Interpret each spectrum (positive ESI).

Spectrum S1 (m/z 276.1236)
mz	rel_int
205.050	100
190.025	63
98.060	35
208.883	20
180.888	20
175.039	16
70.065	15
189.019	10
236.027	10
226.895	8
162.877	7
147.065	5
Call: C15H18NO4+; most likely C15H17NO4 as [M+H]+. No structure assigned. RT 2.6 min.
Possible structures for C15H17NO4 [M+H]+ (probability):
  COc1cc2c(cc1C=CC(=O)N1CCCC1)OCO2: 22%
  COc1cc(C=CC(=O)N2CCCC2)cc2c1OCO2: 5%
  none of these: 73%
Peaks:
  70.065: C4H8N+
  98.060: C5H8NO+ loss of C10H10O3
  147.065: C6H11O4+ loss of C9H7N
  175.039: C10H7O3+ loss of C5H11NO
  205.050: C11H9O4+ loss of C4H9N

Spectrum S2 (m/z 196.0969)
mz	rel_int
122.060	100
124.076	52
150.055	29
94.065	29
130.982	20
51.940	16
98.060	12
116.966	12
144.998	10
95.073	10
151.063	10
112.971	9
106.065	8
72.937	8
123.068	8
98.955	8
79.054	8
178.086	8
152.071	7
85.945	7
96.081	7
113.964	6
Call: Composition C10H14NO3+; not identified further. RT 2.6 min.
Possible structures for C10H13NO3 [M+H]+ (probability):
  1-ethoxy-6-methyl-1,3-dihydrofuro[3,4-c]pyridin-7-ol, CCOC1OCc2cnc(C)c(O)c21: 10%
  none of these: 90%
Peaks:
  79.054: C6H7+ loss of C4H7NO3
  94.065: C6H8N+ loss of C4H6O3
  96.081: C6H10N+ loss of C4H4O3
  98.060: C5H8NO+ loss of C5H6O2
  106.065: C7H8N+ loss of C3H6O3
  122.060: C7H8NO+ loss of C3H6O2
  124.076: C7H10NO+ loss of C3H4O2
  150.055: C8H8NO2+ loss of C2H6O
  152.071: C8H10NO2+ loss of C2H4O
  178.086: C10H12NO2+ loss of H2O

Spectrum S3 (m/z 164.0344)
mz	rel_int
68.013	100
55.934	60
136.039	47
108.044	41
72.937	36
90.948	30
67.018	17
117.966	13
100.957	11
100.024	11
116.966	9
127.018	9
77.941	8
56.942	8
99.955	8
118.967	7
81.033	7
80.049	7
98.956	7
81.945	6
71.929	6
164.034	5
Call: Composition C8H6NO3+; not identified further. RT 2.8 min.
Peaks:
  67.018: C4H3O+ loss of C4H3NO2
  68.013: C3H2NO+ loss of C5H4O2
  80.049: C5H6N+ loss of C3O3
  81.033: C5H5O+ loss of C3HNO2
  108.044: C6H6NO+ loss of C2O2
  136.039: C7H6NO2+ loss of CO
  164.034: C8H6NO3+ precursor

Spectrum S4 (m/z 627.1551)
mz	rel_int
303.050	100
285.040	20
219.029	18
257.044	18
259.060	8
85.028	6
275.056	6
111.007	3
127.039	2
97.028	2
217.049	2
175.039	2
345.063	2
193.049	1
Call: Composition C27H31O17+; not identified further. RT 2.9 min.
Peaks:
  85.028: C4H5O2+
  219.029: C11H7O5+
  257.044: C14H9O5+
  259.060: C14H11O5+
  275.056: C14H11O6+
  285.040: C15H9O6+
  303.050: C15H11O7+

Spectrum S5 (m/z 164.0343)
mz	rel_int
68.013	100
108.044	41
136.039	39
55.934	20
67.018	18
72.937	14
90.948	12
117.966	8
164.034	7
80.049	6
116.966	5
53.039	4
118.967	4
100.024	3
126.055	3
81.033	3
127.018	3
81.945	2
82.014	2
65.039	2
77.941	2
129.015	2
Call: Composition C8H6NO3+; not identified further. RT 3.0 min.
Peaks:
  67.018: C4H3O+ loss of C4H3NO2
  68.013: C3H2NO+ loss of C5H4O2
  80.049: C5H6N+ loss of C3O3
  108.044: C6H6NO+ loss of C2O2
  136.039: C7H6NO2+ loss of CO
  164.034: C8H6NO3+ precursor

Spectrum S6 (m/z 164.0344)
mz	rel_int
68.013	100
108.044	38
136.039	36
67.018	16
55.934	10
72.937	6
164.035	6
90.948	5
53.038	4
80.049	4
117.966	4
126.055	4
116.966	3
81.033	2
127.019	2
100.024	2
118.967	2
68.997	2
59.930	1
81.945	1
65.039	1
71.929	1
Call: Composition C8H6NO3+; not identified further. RT 3.0 min.
Peaks:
  67.018: C4H3O+ loss of C4H3NO2
  68.013: C3H2NO+ loss of C5H4O2
  108.044: C6H6NO+ loss of C2O2
  136.039: C7H6NO2+ loss of CO
  164.035: C8H6NO3+ precursor

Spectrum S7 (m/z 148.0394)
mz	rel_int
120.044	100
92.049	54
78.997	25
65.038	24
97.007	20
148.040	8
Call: C8H6NO2+; most likely C8H5NO2 as [M+H]+. No structure assigned. RT 3.1 min.
Possible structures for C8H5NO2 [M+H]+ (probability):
  Isatin, O=C1C(O)=Nc2ccccc21: 15%
  none of these: 85%
Peaks:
  65.038: C5H5+ loss of C3HNO2
  92.049: C6H6N+ loss of C2O2
  120.044: C7H6NO+ loss of CO
  148.040: C8H6NO2+ precursor

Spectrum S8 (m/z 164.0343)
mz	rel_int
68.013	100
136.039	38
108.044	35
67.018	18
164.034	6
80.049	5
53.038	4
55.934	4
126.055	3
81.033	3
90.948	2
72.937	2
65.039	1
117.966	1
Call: Composition C8H6NO3+; not identified further. RT 3.1 min.
Peaks:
  67.018: C4H3O+ loss of C4H3NO2
  68.013: C3H2NO+ loss of C5H4O2
  80.049: C5H6N+ loss of C3O3
  108.044: C6H6NO+ loss of C2O2
  136.039: C7H6NO2+ loss of CO
  164.034: C8H6NO3+ precursor

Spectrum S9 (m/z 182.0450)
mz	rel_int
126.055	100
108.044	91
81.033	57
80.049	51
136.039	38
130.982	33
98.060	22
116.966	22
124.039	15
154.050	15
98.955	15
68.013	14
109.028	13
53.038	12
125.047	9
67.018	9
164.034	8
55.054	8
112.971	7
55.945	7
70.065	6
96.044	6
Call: C8H8NO4+; most likely C8H7NO4 as [M+H]+. No structure assigned. RT 3.2 min.
Possible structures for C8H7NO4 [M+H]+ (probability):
  O=C1Nc2ccc(O)cc2OC1O: 23%
  none of these: 77%
Peaks:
  53.038: C4H5+ loss of C4H3NO4
  67.018: C4H3O+ loss of C4H5NO3
  68.013: C3H2NO+ loss of C5H6O3
  80.049: C5H6N+ loss of C3H2O4
  81.033: C5H5O+ loss of C3H3NO3
  96.044: C5H6NO+ loss of C3H2O3
  98.060: C5H8NO+ loss of C3O3
  108.044: C6H6NO+ loss of C2H2O3
  109.028: C6H5O2+ loss of C2H3NO2
  124.039: C6H6NO2+ loss of C2H2O2
  126.055: C6H8NO2+ loss of C2O2
  136.039: C7H6NO2+ loss of CH2O2
  154.050: C7H8NO3+ loss of CO
  164.034: C8H6NO3+ loss of H2O

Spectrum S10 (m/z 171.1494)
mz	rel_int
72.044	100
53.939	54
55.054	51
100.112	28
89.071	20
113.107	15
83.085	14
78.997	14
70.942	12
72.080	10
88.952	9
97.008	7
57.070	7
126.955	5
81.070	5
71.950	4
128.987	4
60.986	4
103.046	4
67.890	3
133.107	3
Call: C9H19N2O+; most likely C9H18N2O as [M+H]+. No structure assigned. RT 3.4 min.
Possible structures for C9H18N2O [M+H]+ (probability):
  3-Cyclohexyl-1,1-dimethylurea, CN(C)C(=O)NC1CCCCC1: 36%
  none of these: 64%
Peaks:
  55.054: C4H7+ loss of C5H12N2O
  57.070: C4H9+ loss of C5H10N2O
  72.044: C3H6NO+ loss of C6H13N
  72.080: C4H10N+ loss of C5H9NO
  81.070: C6H9+ loss of C3H10N2O
  83.085: C6H11+ loss of C3H8N2O
  89.071: C3H9N2O+ loss of C6H10
  100.112: C6H14N+ loss of C3H5NO
  113.107: C6H13N2+ loss of C3H6O

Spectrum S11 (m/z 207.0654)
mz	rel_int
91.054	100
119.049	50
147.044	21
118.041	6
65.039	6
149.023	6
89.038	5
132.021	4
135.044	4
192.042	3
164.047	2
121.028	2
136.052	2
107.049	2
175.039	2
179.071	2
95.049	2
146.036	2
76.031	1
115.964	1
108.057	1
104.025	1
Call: [M+H-H2O]+ of Sinapic acid (C11H12O5); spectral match. COc1cc(C=CC(=O)O)cc(OC)c1O. RT 3.7 min.
Peaks:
  65.039: C5H5+ loss of C6H6O4
  89.038: C7H5+ loss of C4H6O4
  91.054: C7H7+ benzyl/tropylium
  107.049: C7H7O+ loss of C4H4O3
  119.049: C8H7O+ loss of C3H4O3
  121.028: C7H5O2+ loss of C4H6O2
  135.044: C8H7O2+ loss of C3H4O2
  147.044: C9H7O2+ coumaroyl acylium
  149.023: C8H5O3+ loss of C3H6O
  175.039: C10H7O3+ loss of CH4O
  179.071: C10H11O3+ loss of CO

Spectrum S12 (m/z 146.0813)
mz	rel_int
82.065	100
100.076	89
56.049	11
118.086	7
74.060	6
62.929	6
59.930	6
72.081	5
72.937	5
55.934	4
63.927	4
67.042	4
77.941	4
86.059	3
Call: C6H12NO3+; most likely C6H11NO3 as [M+H]+. No structure assigned. RT 3.8 min.
Possible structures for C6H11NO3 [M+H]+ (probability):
  CN1CC(O)CC1C(=O)O: 37%
  O=C(O)C1CCC(O)CN1: 7%
  (4-hydroxy-1-methylpyrrolidin-2-yl) formate, CN1CC(O)CC1OC=O: 4%
  none of these: 52%
Peaks:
  56.049: C3H6N+ loss of C3H6O3
  72.081: C4H10N+ loss of C2H2O3
  74.060: C3H8NO+ loss of C3H4O2
  82.065: C5H8N+ loss of CH2O2 + H2O
  100.076: C5H10NO+ loss of CH2O2
  118.086: C5H12NO2+ loss of CO

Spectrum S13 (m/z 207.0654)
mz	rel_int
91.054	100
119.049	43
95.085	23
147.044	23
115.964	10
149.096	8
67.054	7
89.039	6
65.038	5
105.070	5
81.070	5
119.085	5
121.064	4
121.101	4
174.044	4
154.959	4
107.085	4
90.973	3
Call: Composition C11H11O4+; not identified further. Likely class: Cinnamic acids and derivatives. RT 4.1 min.
Peaks:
  65.038: C5H5+ loss of C6H6O4
  67.054: C5H7+ loss of C6H4O4
  89.039: C7H5+ loss of C4H6O4
  91.054: C7H7+ loss of C4H4O4
  105.070: C8H9+ loss of C3H2O4
  119.049: C8H7O+ loss of C3H4O3
  119.085: C9H11+ loss of C2O4
  121.064: C8H9O+ loss of C3H2O3
  147.044: C9H7O2+ loss of C2H4O2

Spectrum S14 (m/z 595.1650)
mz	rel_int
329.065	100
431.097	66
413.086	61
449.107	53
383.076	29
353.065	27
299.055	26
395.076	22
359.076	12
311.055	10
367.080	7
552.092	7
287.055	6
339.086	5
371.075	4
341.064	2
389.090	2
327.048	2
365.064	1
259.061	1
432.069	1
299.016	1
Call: Composition C27H31O15+; not identified further. RT 4.2 min.
Peaks:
  287.055: C15H11O6+
  299.055: C16H11O6+
  311.055: C17H11O6+
  329.065: C17H13O7+
  339.086: C19H15O6+
  353.065: C19H13O7+
  359.076: C18H15O8+
  367.080: C20H15O7+
  383.076: C20H15O8+
  413.086: C21H17O9+ loss of C6H14O6
  431.097: C21H19O10+ loss of C6H12O5
  449.107: C21H21O11+ loss of C6H10O4

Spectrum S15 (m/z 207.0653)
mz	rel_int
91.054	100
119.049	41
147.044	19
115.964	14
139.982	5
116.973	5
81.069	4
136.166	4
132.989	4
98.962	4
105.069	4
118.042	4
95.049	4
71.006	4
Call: Sinapic acid, COc1cc(C=CC(=O)O)cc(OC)c1O; C11H12O5, [M+H-H2O]+. No standard was run. Likely class: Cinnamic acids and derivatives. RT 4.3 min.
Possible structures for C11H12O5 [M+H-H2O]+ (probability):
  Sinapic acid, COc1cc(C=CC(=O)O)cc(OC)c1O: 90%
  none of these: 10%
Peaks:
  91.054: C7H7+ benzyl/tropylium
  105.069: C8H9+ loss of C3H2O4
  119.049: C8H7O+ loss of C3H4O3
  147.044: C9H7O2+ coumaroyl acylium

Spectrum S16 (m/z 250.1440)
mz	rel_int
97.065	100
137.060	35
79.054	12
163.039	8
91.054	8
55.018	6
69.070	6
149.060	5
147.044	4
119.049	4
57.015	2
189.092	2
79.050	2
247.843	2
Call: Composition C14H20NO3+; not identified further. RT 4.4 min.
Peaks:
  55.018: C3H3O+ loss of C11H17NO2
  69.070: C5H9+ loss of C9H11NO3
  79.054: C6H7+ loss of C8H13NO3
  91.054: C7H7+ loss of C7H13NO3
  97.065: C6H9O+ loss of C8H11NO2
  137.060: C8H9O2+ loss of C6H11NO
  149.060: C9H9O2+ loss of C5H11NO
  163.039: C9H7O3+ loss of C5H13N

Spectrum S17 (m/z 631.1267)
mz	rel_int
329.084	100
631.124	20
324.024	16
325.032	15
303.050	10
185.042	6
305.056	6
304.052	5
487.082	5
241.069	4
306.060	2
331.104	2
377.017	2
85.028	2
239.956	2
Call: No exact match. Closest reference: RUTIN, CC1OC(OCC2OC(Oc3c(-c4ccc(O)c(O)c4)oc4cc(O)cc(O)c4c3=O)C(O)C(O)C2O)C(O)C(O)C1O ([M+Na]+ 633.1426), shifted by -2.0157 (-H2). That gives C27H28O16 ([M+Na]+). The scaffold is a hypothesis. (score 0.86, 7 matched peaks). RT 4.4 min.
Peaks:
  85.028: C4H5O2+
  185.042: C6H10NaO5+
  241.069: C9H14NaO6+
  324.024: C15H9NaO7+•
  325.032: C15H10NaO7+
  329.084: C12H18NaO9+
  631.124: C27H28NaO16+ precursor

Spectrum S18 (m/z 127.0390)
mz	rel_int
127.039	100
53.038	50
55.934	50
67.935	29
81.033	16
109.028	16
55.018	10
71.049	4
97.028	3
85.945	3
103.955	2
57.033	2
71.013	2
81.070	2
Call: Composition C6H7O3+; not identified further. RT 4.4 min.
Peaks:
  53.038: C4H5+ loss of C2H2O3
  55.018: C3H3O+ loss of C3H4O2
  57.033: C3H5O+ loss of C3H2O2
  71.013: C3H3O2+ loss of C3H4O
  71.049: C4H7O+ loss of C2O2
  81.033: C5H5O+ loss of CH2O2
  97.028: C5H5O2+ loss of CH2O
  109.028: C6H5O2+ loss of H2O
  127.039: C6H7O3+ precursor

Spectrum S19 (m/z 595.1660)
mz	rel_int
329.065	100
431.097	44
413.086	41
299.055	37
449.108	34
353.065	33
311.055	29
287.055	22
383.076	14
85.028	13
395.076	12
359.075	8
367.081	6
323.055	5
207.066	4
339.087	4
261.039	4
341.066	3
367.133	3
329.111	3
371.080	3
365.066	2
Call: Composition C27H31O15+; not identified further. RT 4.4 min.
Peaks:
  85.028: C4H5O2+
  287.055: C15H11O6+
  299.055: C16H11O6+
  311.055: C17H11O6+
  323.055: C18H11O6+
  329.065: C17H13O7+
  353.065: C19H13O7+
  359.075: C18H15O8+
  367.081: C20H15O7+
  383.076: C20H15O8+
  413.086: C21H17O9+ loss of C6H14O6
  431.097: C21H19O10+ loss of C6H12O5
  449.108: C21H21O11+ loss of C6H10O4

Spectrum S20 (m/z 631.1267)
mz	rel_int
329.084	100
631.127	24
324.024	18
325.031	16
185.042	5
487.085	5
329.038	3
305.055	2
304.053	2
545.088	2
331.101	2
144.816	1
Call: C27H28NaO16+; most likely C27H28O16 as [M+Na]+. No structure assigned. Likely class: Flavonoids. RT 4.4 min.
Peaks:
  185.042: C6H10NaO5+
  324.024: C15H9NaO7+•
  325.031: C15H10NaO7+
  329.084: C12H18NaO9+
  631.127: C27H28NaO16+ precursor

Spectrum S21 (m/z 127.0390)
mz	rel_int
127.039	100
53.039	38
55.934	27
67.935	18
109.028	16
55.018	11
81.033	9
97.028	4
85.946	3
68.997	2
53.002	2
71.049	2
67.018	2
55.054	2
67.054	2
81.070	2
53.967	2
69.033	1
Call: Composition C6H7O3+; not identified further. RT 4.5 min.
Peaks:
  53.002: C3HO+ loss of C3H6O2
  53.039: C4H5+ loss of C2H2O3
  55.018: C3H3O+ loss of C3H4O2
  55.054: C4H7+ loss of C2O3
  67.018: C4H3O+ loss of C2H4O2
  68.997: C3HO2+ loss of C3H6O
  71.049: C4H7O+ loss of C2O2
  81.033: C5H5O+ loss of CH2O2
  97.028: C5H5O2+ loss of CH2O
  109.028: C6H5O2+ loss of H2O
  127.039: C6H7O3+ precursor

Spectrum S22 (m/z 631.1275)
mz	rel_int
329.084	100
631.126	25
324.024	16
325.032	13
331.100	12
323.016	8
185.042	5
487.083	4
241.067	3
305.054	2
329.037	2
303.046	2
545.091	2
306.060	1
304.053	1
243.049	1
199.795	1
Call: C27H28NaO16+; most likely C27H28O16 as [M+Na]+. No structure assigned. Likely class: Flavonoids. RT 4.5 min.
Peaks:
  185.042: C6H10NaO5+
  323.016: C15H8NaO7+
  324.024: C15H9NaO7+•
  325.032: C15H10NaO7+
  329.084: C12H18NaO9+
  331.100: C12H20NaO9+
  631.126: C27H28NaO16+ precursor

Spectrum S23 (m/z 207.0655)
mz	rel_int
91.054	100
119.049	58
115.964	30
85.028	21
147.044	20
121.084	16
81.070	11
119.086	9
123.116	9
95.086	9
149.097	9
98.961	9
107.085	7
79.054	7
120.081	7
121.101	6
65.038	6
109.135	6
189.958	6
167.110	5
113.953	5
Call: Composition C11H11O4+; not identified further. May be an in-source fragment. RT 4.5 min.
Peaks:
  65.038: C5H5+ loss of C6H6O4
  79.054: C6H7+ loss of C5H4O4
  85.028: C4H5O2+ loss of C7H6O2
  91.054: C7H7+ loss of C4H4O4
  107.085: C8H11+ loss of C3O4
  119.049: C8H7O+ loss of C3H4O3
  119.086: C9H11+ loss of C2O4
  147.044: C9H7O2+ loss of C2H4O2

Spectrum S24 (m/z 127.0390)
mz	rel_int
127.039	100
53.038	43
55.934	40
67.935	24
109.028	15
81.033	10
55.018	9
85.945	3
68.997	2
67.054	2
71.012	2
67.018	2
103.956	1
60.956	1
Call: Composition C6H7O3+; not identified further. RT 4.5 min.
Peaks:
  53.038: C4H5+ loss of C2H2O3
  55.018: C3H3O+ loss of C3H4O2
  67.018: C4H3O+ loss of C2H4O2
  68.997: C3HO2+ loss of C3H6O
  71.012: C3H3O2+ loss of C3H4O
  81.033: C5H5O+ loss of CH2O2
  109.028: C6H5O2+ loss of H2O
  127.039: C6H7O3+ precursor

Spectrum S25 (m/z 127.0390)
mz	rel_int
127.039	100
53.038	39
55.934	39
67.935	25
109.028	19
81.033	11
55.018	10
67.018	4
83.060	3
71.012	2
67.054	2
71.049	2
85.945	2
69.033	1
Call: Composition C6H7O3+; not identified further. RT 4.6 min.
Peaks:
  53.038: C4H5+ loss of C2H2O3
  55.018: C3H3O+ loss of C3H4O2
  67.018: C4H3O+ loss of C2H4O2
  71.012: C3H3O2+ loss of C3H4O
  71.049: C4H7O+ loss of C2O2
  81.033: C5H5O+ loss of CH2O2
  109.028: C6H5O2+ loss of H2O
  127.039: C6H7O3+ precursor

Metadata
Species: Piper
Acquired on: Orbitrap ID-X
Preparation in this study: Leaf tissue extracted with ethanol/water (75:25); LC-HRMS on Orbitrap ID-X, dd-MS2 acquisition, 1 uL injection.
Extract: ethanol/water 75:25
Method: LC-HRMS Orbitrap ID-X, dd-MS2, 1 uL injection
Material: leaf
Data set: Piper Plants LC-HRMS Screening
Accession: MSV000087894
